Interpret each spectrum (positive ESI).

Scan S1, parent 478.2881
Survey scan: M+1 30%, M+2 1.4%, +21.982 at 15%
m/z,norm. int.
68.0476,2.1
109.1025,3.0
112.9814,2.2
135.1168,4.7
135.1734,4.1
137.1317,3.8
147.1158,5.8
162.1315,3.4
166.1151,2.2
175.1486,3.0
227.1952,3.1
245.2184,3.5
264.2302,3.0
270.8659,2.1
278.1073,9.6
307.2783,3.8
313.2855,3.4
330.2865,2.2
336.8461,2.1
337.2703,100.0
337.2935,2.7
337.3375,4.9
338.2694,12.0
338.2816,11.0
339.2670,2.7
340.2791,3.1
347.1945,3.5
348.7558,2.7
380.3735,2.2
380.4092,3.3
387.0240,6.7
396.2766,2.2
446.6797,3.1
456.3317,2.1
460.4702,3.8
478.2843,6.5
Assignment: Fragments are those of a lysophosphatidylethanolamine. Mass fits LPE 18:2, C23H44NO7P, as [M+H]+. Retention time: 522 s. CE 10.
Peak assignments: 338.2816 = C17H41NO3P+; 338.2694 = C20H36NO3+; 337.2703 = C21H37O3+; 147.1158 = C11H15+; 135.1168 = C10H15+

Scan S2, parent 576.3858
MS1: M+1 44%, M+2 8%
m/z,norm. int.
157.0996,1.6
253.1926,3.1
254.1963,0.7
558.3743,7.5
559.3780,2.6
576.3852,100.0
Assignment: C33H54NO7+; most likely C33H53NO7 as [M+H]+. No structure assigned. Class: Steroids and steroid derivatives. Retention time: 293 s. CE 10.
Peak assignments: 576.3852 = C33H54NO7+ precursor; 558.3743 = C33H52NO6+ loss of H2O; 253.1926 = C19H25+; 157.0996 = C12H13+
Chance of each structure for C33H53NO7 [M+H]+: 3beta-{O-glucopyranosyloxy}-22alphaN-spirosol-5-ene, CC1CCC2(NC1)OC1CC3C4CC=C5CC(OC6OC(CO)C(O)C(O)C6O)CCC5(C)C4CCC3(C)C1C2C (0.45); CC1CCC2(NC1)OC1CC3C4CC=C5CC(OC6C(O)C(O)OC(CO)C6O)CCC5(C)C4CCC3(C)C1C2C (in silico) (0.05); CC1CC(O)C2C(C)C3C(CC4C5CC=C6CC(OC7OC(CO)C(O)C(O)C7O)CCC6(C)C5CCC43C)N2C1 (0.05); not listed (0.45)

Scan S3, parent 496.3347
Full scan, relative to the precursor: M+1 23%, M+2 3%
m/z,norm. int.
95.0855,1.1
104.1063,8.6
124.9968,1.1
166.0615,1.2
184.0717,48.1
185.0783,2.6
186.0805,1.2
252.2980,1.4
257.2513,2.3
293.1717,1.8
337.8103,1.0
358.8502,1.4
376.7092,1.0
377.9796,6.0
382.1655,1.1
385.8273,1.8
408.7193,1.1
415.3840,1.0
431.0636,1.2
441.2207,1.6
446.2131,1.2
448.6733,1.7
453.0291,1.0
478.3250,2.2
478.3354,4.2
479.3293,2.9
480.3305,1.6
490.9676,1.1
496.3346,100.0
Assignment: Fragments are those of a lysophosphatidylcholine. Mass fits LPC 16:0, C24H50NO7P, as [M+H]+. The spectrum gives chain length, not branching or attachment site. Retention time: 560 s. CE 10.
Peak assignments: 496.3346 = C24H51NO7P+ precursor; 478.3250 = C24H49NO6P+ loss of H2O; 184.0717 = C5H15NO4P+; 104.1063 = C5H14NO+

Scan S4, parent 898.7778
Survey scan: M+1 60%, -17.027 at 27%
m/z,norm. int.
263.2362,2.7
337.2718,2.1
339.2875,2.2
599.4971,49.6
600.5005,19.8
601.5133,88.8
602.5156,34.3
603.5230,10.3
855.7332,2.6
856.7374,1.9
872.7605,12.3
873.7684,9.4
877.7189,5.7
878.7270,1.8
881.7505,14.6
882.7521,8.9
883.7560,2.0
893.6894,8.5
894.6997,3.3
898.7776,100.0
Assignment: Ion formula C57H104NO6+; adduct and structure open. Class: Glycerolipids. Retention time: 751 s. CE 10.
Peak assignments: 898.7776 = C57H104NO6+ precursor; 882.7521 = C56H100NO6+ loss of CH4; 881.7505 = C57H101O6+ loss of NH3; 603.5230 = C38H69NO4+•; 601.5133 = C39H69O4+

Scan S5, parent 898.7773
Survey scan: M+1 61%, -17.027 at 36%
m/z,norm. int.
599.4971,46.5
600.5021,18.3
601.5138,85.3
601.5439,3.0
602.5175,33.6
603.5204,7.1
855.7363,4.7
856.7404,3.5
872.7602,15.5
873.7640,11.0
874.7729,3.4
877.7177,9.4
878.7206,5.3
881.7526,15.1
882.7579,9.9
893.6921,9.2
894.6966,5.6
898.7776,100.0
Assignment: Lipid: TG 54:5 (C57H100O6, [M+NH4]+). Retention time: 665 s. CE 10.
Peak assignments: 898.7776 = C57H104NO6+ precursor; 882.7579 = C57H102O6+•; 881.7526 = C57H101O6+ loss of NH3; 856.7404 = C54H98NO6+ loss of C3H6; 855.7363 = C55H99O6+ loss of C2H5N; 601.5138 = C39H69O4+

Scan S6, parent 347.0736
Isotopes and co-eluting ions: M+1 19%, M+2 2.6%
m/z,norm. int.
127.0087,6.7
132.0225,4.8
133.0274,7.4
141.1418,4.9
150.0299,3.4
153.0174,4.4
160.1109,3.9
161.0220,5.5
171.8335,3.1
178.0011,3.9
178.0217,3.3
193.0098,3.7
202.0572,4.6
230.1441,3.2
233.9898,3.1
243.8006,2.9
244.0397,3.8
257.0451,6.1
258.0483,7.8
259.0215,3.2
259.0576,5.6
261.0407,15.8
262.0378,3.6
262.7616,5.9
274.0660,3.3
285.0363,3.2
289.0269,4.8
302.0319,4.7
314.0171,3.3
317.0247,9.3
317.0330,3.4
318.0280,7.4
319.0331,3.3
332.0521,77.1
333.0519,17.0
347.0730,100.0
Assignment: Ion formula C17H15O8+; adduct and structure open. Class: Flavonoids. Retention time: 340 s. CE 10.
Peak assignments: 347.0730 = C17H15O8+ precursor; 332.0521 = C16H12O8+•; 259.0576 = C14H11O5+ loss of C3H4O3; 259.0215 = C13H7O6+ loss of C4H8O2; 257.0451 = C14H9O5+ loss of C3H6O3; 161.0220 = C9H5O3+; 153.0174 = C7H5O4+; 133.0274 = C8H5O2+

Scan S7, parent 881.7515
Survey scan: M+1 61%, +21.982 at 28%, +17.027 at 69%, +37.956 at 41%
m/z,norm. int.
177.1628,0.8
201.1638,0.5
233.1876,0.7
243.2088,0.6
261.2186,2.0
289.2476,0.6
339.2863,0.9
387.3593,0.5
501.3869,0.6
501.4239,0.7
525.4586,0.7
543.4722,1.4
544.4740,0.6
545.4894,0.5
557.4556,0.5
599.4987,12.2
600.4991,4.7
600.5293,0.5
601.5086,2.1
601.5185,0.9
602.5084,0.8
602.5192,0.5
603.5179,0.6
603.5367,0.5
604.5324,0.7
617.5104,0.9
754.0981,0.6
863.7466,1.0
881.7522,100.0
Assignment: C57H101O6+; most likely C57H100O6 as [M+H]+. No structure assigned. Class: Glycerolipids. Retention time: 647 s. CE 10.
Peak assignments: 881.7522 = C57H101O6+ precursor; 863.7466 = C57H99O5+ loss of H2O; 617.5104 = C39H69O5+; 601.5185 = C39H69O4+; 599.4987 = C39H67O4+; 557.4556 = C36H61O4+; 545.4894 = C36H65O3+; 543.4722 = C36H63O3+; 387.3593 = C27H47O+; 339.2863 = C21H39O3+; 261.2186 = C18H29O+; 243.2088 = C18H27+; 233.1876 = C16H25O+; 201.1638 = C15H21+; 177.1628 = C13H21+

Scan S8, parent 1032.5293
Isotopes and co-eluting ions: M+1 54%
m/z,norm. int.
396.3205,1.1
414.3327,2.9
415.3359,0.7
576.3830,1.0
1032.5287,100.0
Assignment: Ion formula C50H82NO21+; adduct and structure open. Class: Steroids and steroid derivatives. Retention time: 293 s. CE 10.

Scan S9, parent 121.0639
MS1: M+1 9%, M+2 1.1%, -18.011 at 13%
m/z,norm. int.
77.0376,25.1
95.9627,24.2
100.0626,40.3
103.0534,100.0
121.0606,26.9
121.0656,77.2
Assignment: Ion formula C8H9O+; adduct and structure open. Retention time: 89 s. CE 10.
Peak assignments: 121.0656 = C8H9O+ precursor; 103.0534 = C8H7+ loss of H2O; 77.0376 = C6H5+ loss of C2H4O

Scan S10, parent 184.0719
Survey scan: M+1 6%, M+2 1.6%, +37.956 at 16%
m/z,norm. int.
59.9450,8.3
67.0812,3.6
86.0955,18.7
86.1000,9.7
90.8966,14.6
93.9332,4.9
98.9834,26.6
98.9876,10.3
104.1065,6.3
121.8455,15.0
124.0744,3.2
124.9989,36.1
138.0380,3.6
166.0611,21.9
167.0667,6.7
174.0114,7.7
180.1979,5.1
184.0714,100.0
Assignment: Ion formula C5H15NO4P+; adduct and structure open. Retention time: 48 s. CE 10.
Peak assignments: 184.0714 = C5H15NO4P+ precursor; 166.0611 = C5H13NO3P+ loss of H2O; 124.9989 = C2H6O4P+ loss of C3H9N; 104.1065 = C5H14NO+ loss of HPO3; 98.9834 = H4O4P+ loss of C5H11N; 86.0955 = C5H12N+ loss of H3PO4

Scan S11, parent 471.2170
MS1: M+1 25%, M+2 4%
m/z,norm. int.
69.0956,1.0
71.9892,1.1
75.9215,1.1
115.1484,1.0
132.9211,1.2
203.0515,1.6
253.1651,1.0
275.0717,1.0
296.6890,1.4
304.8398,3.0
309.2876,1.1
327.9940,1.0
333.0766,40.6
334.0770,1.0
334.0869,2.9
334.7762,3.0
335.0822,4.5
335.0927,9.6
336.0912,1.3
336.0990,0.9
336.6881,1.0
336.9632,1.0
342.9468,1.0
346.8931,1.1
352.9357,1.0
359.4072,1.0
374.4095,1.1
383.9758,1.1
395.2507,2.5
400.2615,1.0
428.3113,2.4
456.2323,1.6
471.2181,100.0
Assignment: C21H36NaO10+; most likely C21H36O10 as [M+Na]+. No structure assigned. Class: Fatty Acyls. Retention time: 328 s. CE 10.
Peak assignments: 471.2181 = C21H36NaO10+ precursor; 335.0927 = C11H20NaO10+; 333.0766 = C11H18NaO10+; 203.0515 = C6H12NaO6+
Chance of each structure for C21H36O10 [M+Na]+: Linalyl beta-vicianoside, C=CC(C)(CCC=C(C)C)OC1OC(COC2OCC(O)C(O)C2O)C(O)C(O)C1O (0.21); C=CC(C)(CCC=C(C)C)OC1OC(COC2OC(CO)C(O)C2O)C(O)C(O)C1O (0.17); not listed (0.62)

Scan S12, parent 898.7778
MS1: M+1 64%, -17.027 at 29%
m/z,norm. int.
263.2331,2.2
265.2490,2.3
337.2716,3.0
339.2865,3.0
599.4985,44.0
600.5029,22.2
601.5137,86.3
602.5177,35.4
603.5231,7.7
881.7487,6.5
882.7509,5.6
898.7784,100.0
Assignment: [M+NH4]+ of TG 54:5, C57H100O6 (rule-based lipid annotation). Retention time: 721 s. CE 10.
Peak assignments: 898.7784 = C57H104NO6+ precursor; 882.7509 = C56H100NO6+ loss of CH4; 601.5137 = C39H69O4+; 599.4985 = C39H67O4+

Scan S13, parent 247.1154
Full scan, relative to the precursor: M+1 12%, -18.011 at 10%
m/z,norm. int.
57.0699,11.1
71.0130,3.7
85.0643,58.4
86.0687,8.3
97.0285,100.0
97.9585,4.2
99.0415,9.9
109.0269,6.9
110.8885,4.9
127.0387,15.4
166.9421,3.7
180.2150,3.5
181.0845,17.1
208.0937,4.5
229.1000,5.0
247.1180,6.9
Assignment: Ion formula C11H19O6+; adduct and structure open. Retention time: 477 s. CE 10.
Peak assignments: 247.1180 = C11H19O6+ precursor; 181.0845 = C10H13O3+ loss of CH6O3; 127.0387 = C6H7O3+; 97.0285 = C5H5O2+; 85.0643 = C5H9O+; 57.0699 = C4H9+

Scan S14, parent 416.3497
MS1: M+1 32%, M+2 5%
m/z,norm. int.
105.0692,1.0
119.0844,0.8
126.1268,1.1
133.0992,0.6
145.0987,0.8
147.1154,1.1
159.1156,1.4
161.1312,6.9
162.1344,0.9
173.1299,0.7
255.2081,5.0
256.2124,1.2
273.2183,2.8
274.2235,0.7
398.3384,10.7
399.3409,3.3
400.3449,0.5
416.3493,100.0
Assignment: Tentative: Tomatidine (C27H45NO2, [M+H]+), CC1CCC2(NC1)OC1CC3C4CCC5CC(O)CCC5(C)C4CCC3(C)C1C2C, or a close isomer. Retention time: 298 s. CE 10.
Peak assignments: 416.3493 = C27H46NO2+ precursor; 398.3384 = C27H44NO+ loss of H2O; 255.2081 = C19H27+; 161.1312 = C12H17+; 159.1156 = C12H15+; 147.1154 = C11H15+; 126.1268 = C8H16N+

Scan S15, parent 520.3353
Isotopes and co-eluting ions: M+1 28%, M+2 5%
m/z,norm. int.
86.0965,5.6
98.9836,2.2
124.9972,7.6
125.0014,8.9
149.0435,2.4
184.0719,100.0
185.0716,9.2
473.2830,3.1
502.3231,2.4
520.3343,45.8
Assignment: C26H50NO7P, seen as [M+H]+: LPC 18:2. Retention time: 523 s. CE 10.
Peak assignments: 520.3343 = C26H51NO7P+ precursor; 184.0719 = C5H15NO4P+; 98.9836 = H4O4P+; 86.0965 = C5H12N+

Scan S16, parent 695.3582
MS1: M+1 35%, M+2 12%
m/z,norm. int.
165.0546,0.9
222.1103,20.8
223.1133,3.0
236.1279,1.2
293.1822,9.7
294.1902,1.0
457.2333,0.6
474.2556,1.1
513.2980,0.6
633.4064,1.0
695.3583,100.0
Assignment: C37H51N4O9+; most likely C37H50N4O9 as [M+H]+. No structure assigned. Class: Phenols. Retention time: 247 s. CE 10.
Peak assignments: 695.3583 = C37H51N4O9+ precursor; 294.1902 = C13H28NO6+; 236.1279 = C13H18NO3+; 165.0546 = C9H9O3+
Chance of each structure for C37H50N4O9 [M+H]+: NCCCN(CCCCN(CCCNC(=O)CCc1ccc(O)c(O)c1)C(=O)CCc1ccc(O)c(O)c1)C(=O)CCc1ccc(O)c(O)c1 (0.19); O=C(CCc1ccc(O)c(O)c1)NCCCNCCCCN(CCCNC(=O)CCc1ccc(O)c(O)c1)C(=O)CCc1ccc(O)c(O)c1 (in silico) (0.19); not listed (0.62)

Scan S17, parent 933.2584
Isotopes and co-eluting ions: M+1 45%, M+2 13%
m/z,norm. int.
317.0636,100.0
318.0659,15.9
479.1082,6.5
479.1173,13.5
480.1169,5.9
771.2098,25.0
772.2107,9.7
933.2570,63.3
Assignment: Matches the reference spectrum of Petunidin-3-coumaroyl rutinoside-5-glucoside. Formula C43H49O23, ion [M]+, structure C1(Oc2cc3c(OC4OC(CO)C(O)C(O)C4O)cc(O)cc3[o+]c2-c2cc(O)c(O)c(OC)c2)OC(COC2OC(C)C(OC(=O)C=Cc3ccc(O)cc3)C(O)C2O)C(O)C(O)C1O. A positional isomer or stereoisomer could give the same spectrum. Belongs to Phenylpropanoids and polyketides > Flavonoids. Retention time: 250 s. CE 10.
Peak assignments: 771.2098 = C37H39O18+; 479.1173 = C22H23O12+; 317.0636 = C16H13O7+

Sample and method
Instrument: Waters SYNAPT G2-S
